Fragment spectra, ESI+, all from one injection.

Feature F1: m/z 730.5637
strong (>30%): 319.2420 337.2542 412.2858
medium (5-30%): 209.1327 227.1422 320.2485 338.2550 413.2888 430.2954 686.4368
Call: Ion C44H76NO7+, likely [M+H]+ of C44H75NO7; structure open. Likely class: Steroids and steroid derivatives. Eluted at 8.2 min.
Peak formulas, by exact mass: 209.1327 = C16H17+ | 319.2420 = C24H31+ | 337.2542 = C24H33O+ | 412.2858 = C26H38NO3+ | 430.2954 = C26H40NO4+
Ranked candidates for C44H75NO7 [M+H]+: CCCCCCCCC=CCCCCCCCC(=O)OC1CCC2(C)C(C1)CC(O)C1C2CC(O)C2(C)C(C(C)CCC(=O)NCC(=O)O)CCC12 (in silico): 0.18 | CCCCCCCCC=CCCCCCCCC(=O)OC1CC2C(C(O)CC3CC(O)CCC32C)C2CCC(C(C)CCC(=O)NCC(=O)O)C12C (in silico): 0.04 | other: 0.78

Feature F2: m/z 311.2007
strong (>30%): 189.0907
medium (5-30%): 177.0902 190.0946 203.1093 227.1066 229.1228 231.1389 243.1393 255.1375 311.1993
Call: Composition C21H27O2+; not identified further. Eluted at 4.9 min.
Peak formulas, by exact mass: 177.0902 = C11H13O2+ | 189.0907 = C12H13O2+ | 227.1066 = C15H15O2+ loss of C6H12 | 229.1228 = C15H17O2+ loss of C6H10 | 231.1389 = C15H19O2+ loss of C6H8 | 255.1375 = C17H19O2+ loss of C4H8 | 311.1993 = C21H27O2+ (precursor)
Ranked candidates: C#CCCCc1cc(O)c(C2C=C(C)CCC2C(=C)C)c(O)c1 as [M+H]+: 0.11 | CCC(O)C=Cc1cc(O)c2c(c1)OC(C)(C)C1CC=C(C)CC21 as [M+H-H2O]+: 0.04 | C=C(C)C1CCC(C)=CC1c1c(O)cc(C2=CCCC2)cc1O as [M+H]+ (in silico): 0.03 | other: 0.82

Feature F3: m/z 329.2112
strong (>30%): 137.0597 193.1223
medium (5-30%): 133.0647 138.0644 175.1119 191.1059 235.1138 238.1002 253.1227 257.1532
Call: Composition C21H29O3+; not identified further. Eluted at 4.4 min.
Peak formulas, by exact mass: 133.0647 = C9H9O+ | 137.0597 = C8H9O2+ | 175.1119 = C12H15O+ | 191.1059 = C12H15O2+ | 193.1223 = C12H17O2+ | 257.1532 = C17H21O2+ loss of C4H8O
Ranked candidates for C21H28O3 [M+H]+: CC(=O)C1CCC2C3CCC4=CC(O)=CC(=O)C4(C)C3CCC12C: 0.08 | CCC12CCC3c4cc(OC)c(O)cc4CCC3C1=CCC2OC: 0.05 | other: 0.87

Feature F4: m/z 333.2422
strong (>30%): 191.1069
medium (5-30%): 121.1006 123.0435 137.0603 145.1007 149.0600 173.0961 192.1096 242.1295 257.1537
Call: Composition C21H33O3+; not identified further. Eluted at 4.4 min.
Peak formulas, by exact mass: 121.1006 = C9H13+ | 123.0435 = C7H7O2+ | 137.0603 = C8H9O2+ | 145.1007 = C11H13+ | 149.0600 = C9H9O2+ | 173.0961 = C12H13O+ | 191.1069 = C12H15O2+

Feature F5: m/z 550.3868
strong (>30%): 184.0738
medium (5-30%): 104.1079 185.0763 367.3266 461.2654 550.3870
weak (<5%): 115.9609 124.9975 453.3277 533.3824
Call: lysophosphatidylcholine; LPC 20:1; C28H56NO7P; [M+H]+. Eluted at 5.7 min.
Peak formulas, by exact mass: 104.1079 = C5H14NO+ | 184.0738 = C5H15NO4P+ | 550.3870 = C28H57NO7P+ (precursor)

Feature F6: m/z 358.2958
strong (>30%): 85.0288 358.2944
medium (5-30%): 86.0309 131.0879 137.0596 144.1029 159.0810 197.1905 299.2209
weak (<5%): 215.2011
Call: Level 3: CAR 13:0 | C20H39NO4 | [M+H]+. Eluted at 4.2 min.
Peak formulas, by exact mass: 85.0288 = C4H5O2+ | 137.0596 = C8H9O2+ | 144.1029 = C7H14NO2+ | 159.0810 = C11H11O+ | 197.1905 = C13H25O+ | 215.2011 = C13H27O2+ | 358.2944 = C20H40NO4+ (precursor)

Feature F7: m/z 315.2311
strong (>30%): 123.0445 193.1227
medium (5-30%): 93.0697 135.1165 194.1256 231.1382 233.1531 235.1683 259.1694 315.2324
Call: Ion C21H31O2+, likely [M+H]+ of C21H30O2; structure open. Eluted at 5.7 min.
Peak formulas, by exact mass: 93.0697 = C7H9+ | 123.0445 = C7H7O2+ | 135.1165 = C10H15+ | 193.1227 = C12H17O2+ | 231.1382 = C15H19O2+ loss of C6H12 | 233.1531 = C15H21O2+ loss of C6H10 | 259.1694 = C17H23O2+ loss of C4H8 | 315.2324 = C21H31O2+ (precursor)
Ranked candidates for C21H30O2 [M+H]+: delta9-Tetrahydrocannabinol, CCCCCc1cc(O)c2c(c1)OC(C)(C)C1CCC(C)=CC21: 0.20 | Cannabidiol, C=C(C)C1CCC(C)=CC1c1c(O)cc(CCCCC)cc1O: 0.19 | Isotetrahydrocannabinol, C=C(C)C1CCC2(C)CC1c1c(O)cc(CCCCC)cc1O2: 0.04 | C=C(C)C1CCC=C(C)C1c1c(O)cc(CCCCC)cc1O: 0.04 | CC=CC1CCC(C)=CC1c1c(O)cc(CCCCC)cc1O: 0.04 | other: 0.49

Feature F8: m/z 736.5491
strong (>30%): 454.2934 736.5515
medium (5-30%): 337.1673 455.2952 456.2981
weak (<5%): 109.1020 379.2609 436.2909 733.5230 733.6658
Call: Ion C44H75NNaO6+, likely [M+Na]+ of C44H75NO6; structure open. Eluted at 8.9 min.
Peak formulas, by exact mass: 109.1020 = C8H13+ | 454.2934 = C26H41NNaO4+ | 736.5515 = C44H75NNaO6+ (precursor)
Ranked candidates for C44H75NO6 [M+Na]+: CCCCCCCCC=CCCCCCCCC(=O)OC1CCC2(C)C(CCC3C2CC(O)C2(C)C(C(C)CCC(=O)NCC(=O)O)CCC32)C1 (in silico): 0.08 | CCCCCCCCC=CCCCCCCCC(=O)OC1CC2C(CCC3CC(O)CCC32C)C2CCC(C(C)CCC(=O)NCC(=O)O)C12C (in silico): 0.05 | CCCCCCCCC=CCCCCCCCC(=O)OC1CC2CC(O)CCC2(C)C2CCC3(C)C(C(C)CCC(=O)NCC(=O)O)CCC3C12 (in silico): 0.03 | other: 0.84

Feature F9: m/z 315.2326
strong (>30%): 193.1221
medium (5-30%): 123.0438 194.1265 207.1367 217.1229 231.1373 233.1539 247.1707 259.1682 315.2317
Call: Ion C21H31O2+, likely [M+H]+ of C21H30O2; structure open. Eluted at 6.7 min.
Peak formulas, by exact mass: 123.0438 = C7H7O2+ | 193.1221 = C12H17O2+ | 217.1229 = C14H17O2+ loss of C7H14 | 231.1373 = C15H19O2+ loss of C6H12 | 233.1539 = C15H21O2+ loss of C6H10 | 315.2317 = C21H31O2+ (precursor)
Ranked candidates for C21H30O2 [M+H]+: Cannabidiol, C=C(C)C1CCC(C)=CC1c1c(O)cc(CCCCC)cc1O: 0.17 | delta9-Tetrahydrocannabinol, CCCCCc1cc(O)c2c(c1)OC(C)(C)C1CCC(C)=CC21: 0.15 | Abnormal cannabidiol, C=C(C)C1CCC(C)=CC1c1c(O)cc(O)cc1CCCCC: 0.08 | Isotetrahydrocannabinol, C=C(C)C1CCC2(C)CC1c1c(O)cc(CCCCC)cc1O2: 0.06 | CC=CC1CCC(C)=CC1c1c(O)cc(CCCCC)cc1O: 0.04 | other: 0.50

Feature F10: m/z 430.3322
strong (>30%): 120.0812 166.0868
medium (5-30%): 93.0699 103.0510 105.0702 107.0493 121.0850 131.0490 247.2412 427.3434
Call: Ion C27H44NO3+, likely [M+H]+ of C27H43NO3; structure open. Eluted at 7.0 min.
Peak formulas, by exact mass: 93.0699 = C7H9+ | 105.0702 = C8H9+ | 107.0493 = C7H7O+ | 120.0812 = C8H10N+ | 131.0490 = C9H7O+ | 166.0868 = C9H12NO2+

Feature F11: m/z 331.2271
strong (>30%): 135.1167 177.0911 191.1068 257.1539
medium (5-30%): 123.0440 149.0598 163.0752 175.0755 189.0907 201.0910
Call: Ion C21H31O3+, likely [M+H]+ of C21H30O3; structure open. Eluted at 4.2 min.
Peak formulas, by exact mass: 123.0440 = C7H7O2+ | 135.1167 = C10H15+ | 149.0598 = C9H9O2+ | 163.0752 = C10H11O2+ | 175.0755 = C11H11O2+ | 177.0911 = C11H13O2+ | 189.0907 = C12H13O2+ | 191.1068 = C12H15O2+ | 201.0910 = C13H13O2+ | 257.1539 = C17H21O2+ loss of C4H10O
Ranked candidates for C21H30O3 [M+H]+: 3'-Hydroxy-THC, CCC(O)CCc1cc(O)c2c(c1)OC(C)(C)C1CCC(C)=CC21: 0.07 | 3''-hydroxycannabidiol, C=C(C)C1CCC(C)=CC1c1c(O)cc(CCC(O)CC)cc1O: 0.04 | CCC(O)CCc1cc(O)c2c(c1)OC(C)(CCC=C(C)C)C=C2: 0.03 | other: 0.86

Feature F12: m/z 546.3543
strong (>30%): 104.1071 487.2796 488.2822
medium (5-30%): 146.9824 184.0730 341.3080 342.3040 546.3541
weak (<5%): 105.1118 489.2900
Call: C26H54NO7P, seen as [M+Na]+: LPC 18:0. Eluted at 5.6 min.
Peak formulas, by exact mass: 104.1071 = C5H14NO+ | 146.9824 = C2H5NaO4P+ | 341.3080 = C24H39N+• | 487.2796 = C23H45NaO7P+ loss of C3H9N | 546.3541 = C26H54NNaO7P+ (precursor)

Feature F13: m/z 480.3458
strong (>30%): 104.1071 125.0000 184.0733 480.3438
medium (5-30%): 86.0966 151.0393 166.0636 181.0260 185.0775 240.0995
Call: Composition C24H51NO6P+; not identified further. Eluted at 5.1 min.
Peak formulas, by exact mass: 86.0966 = C5H12N+ | 104.1071 = C5H14NO+ | 125.0000 = C2H6O4P+ | 151.0393 = C8H7O3+ | 166.0636 = C5H13NO3P+ | 181.0260 = C5H10O5P+ | 184.0733 = C5H15NO4P+ | 240.0995 = C8H19NO5P+ | 480.3438 = C24H51NO6P+ (precursor)

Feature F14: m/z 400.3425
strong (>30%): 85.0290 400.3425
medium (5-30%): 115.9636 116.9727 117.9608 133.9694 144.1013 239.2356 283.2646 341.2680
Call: Fragments are those of a acylcarnitine. Mass fits CAR 16:0, C23H45NO4, as [M+H]+. Branching and the place of the chain on the backbone are not determined. Eluted at 5.4 min.
Peak formulas, by exact mass: 85.0290 = C4H5O2+ | 144.1013 = C7H14NO2+ | 341.2680 = C20H37O4+ loss of C3H9N | 400.3425 = C23H46NO4+ (precursor)

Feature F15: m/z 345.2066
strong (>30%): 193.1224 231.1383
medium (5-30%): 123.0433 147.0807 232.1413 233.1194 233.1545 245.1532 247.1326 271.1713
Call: Composition C21H29O4+; not identified further. Eluted at 4.8 min.
Peak formulas, by exact mass: 123.0433 = C7H7O2+ | 147.0807 = C10H11O+ | 193.1224 = C12H17O2+ | 231.1383 = C15H19O2+ | 233.1545 = C15H21O2+ | 245.1532 = C16H21O2+ | 247.1326 = C15H19O3+ loss of C6H10O
Ranked candidates for C21H28O4 [M+H]+: 11-Nor-9-carboxy-.DELTA.9-THC, CCCCCc1cc(O)c2c(c1)OC(C)(C)C1CCC(C(=O)O)=CC21: 0.28 | CCCCCc1cc(O)c2c(c1)OC(C)(C)C1CC=C(C(=O)O)CC21: 0.20 | COC(=O)C1=CCC2C(C1)c1c(O)cc(C(C)(C)C)cc1OC2(C)C: 0.06 | other: 0.46

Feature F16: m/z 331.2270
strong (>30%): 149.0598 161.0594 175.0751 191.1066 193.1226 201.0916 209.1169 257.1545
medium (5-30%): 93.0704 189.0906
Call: Ion C21H31O3+, likely [M+H]+ of C21H30O3; structure open. Eluted at 4.9 min.
Peak formulas, by exact mass: 93.0704 = C7H9+ | 149.0598 = C9H9O2+ | 161.0594 = C10H9O2+ | 175.0751 = C11H11O2+ | 189.0906 = C12H13O2+ | 191.1066 = C12H15O2+ | 193.1226 = C12H17O2+ | 201.0916 = C13H13O2+ | 209.1169 = C12H17O3+ | 257.1545 = C17H21O2+ loss of C4H10O
Ranked candidates for C21H30O3 [M+H]+: 3'-Hydroxy-THC, CCC(O)CCc1cc(O)c2c(c1)OC(C)(C)C1CCC(C)=CC21: 0.05 | 3''-hydroxycannabidiol, C=C(C)C1CCC(C)=CC1c1c(O)cc(CCC(O)CC)cc1O: 0.04 | CCC(O)CCc1cc(O)c2c(c1)OC(C)(CCC=C(C)C)C=C2: 0.03 | other: 0.88

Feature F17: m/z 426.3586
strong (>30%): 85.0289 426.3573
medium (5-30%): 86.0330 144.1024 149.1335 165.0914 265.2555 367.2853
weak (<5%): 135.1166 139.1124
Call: Lipid: CAR 18:1 (C25H47NO4, [M+H]+). Eluted at 5.7 min.
Peak formulas, by exact mass: 85.0289 = C4H5O2+ | 139.1124 = C9H15O+ | 144.1024 = C7H14NO2+ | 149.1335 = C11H17+ | 165.0914 = C10H13O2+ | 367.2853 = C22H39O4+ loss of C3H9N | 426.3573 = C25H48NO4+ (precursor)

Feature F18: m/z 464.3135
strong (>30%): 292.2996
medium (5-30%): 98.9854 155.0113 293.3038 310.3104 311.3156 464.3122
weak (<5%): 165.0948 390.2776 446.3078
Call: Ion C23H47NO6P+, likely [M+H]+ of C23H46NO6P; structure open. Eluted at 5.2 min.
Peak formulas, by exact mass: 155.0113 = C3H8O5P+ | 292.2996 = C20H38N+ | 310.3104 = C20H40NO+ | 390.2776 = C20H41NO4P+ loss of C3H6O2 | 464.3122 = C23H47NO6P+ (precursor)
Ranked candidates for C23H46NO6P [M+H]+: CCCCCC=CCC=CCCCCCCCCNCCOP(=O)(O)OCC(O)CO (in silico): 0.14 | other: 0.86

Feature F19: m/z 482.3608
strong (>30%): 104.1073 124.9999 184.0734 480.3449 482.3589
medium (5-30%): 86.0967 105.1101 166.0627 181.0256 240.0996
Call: [M+H]+ of C24H52NO6P. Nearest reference: LPC O-16:0; the fit is partial. Eluted at 5.1 min.
Peak formulas, by exact mass: 86.0967 = C5H12N+ | 104.1073 = C5H14NO+ | 124.9999 = C2H6O4P+ | 166.0627 = C5H13NO3P+ | 184.0734 = C5H15NO4P+ | 482.3589 = C24H53NO6P+ (precursor)
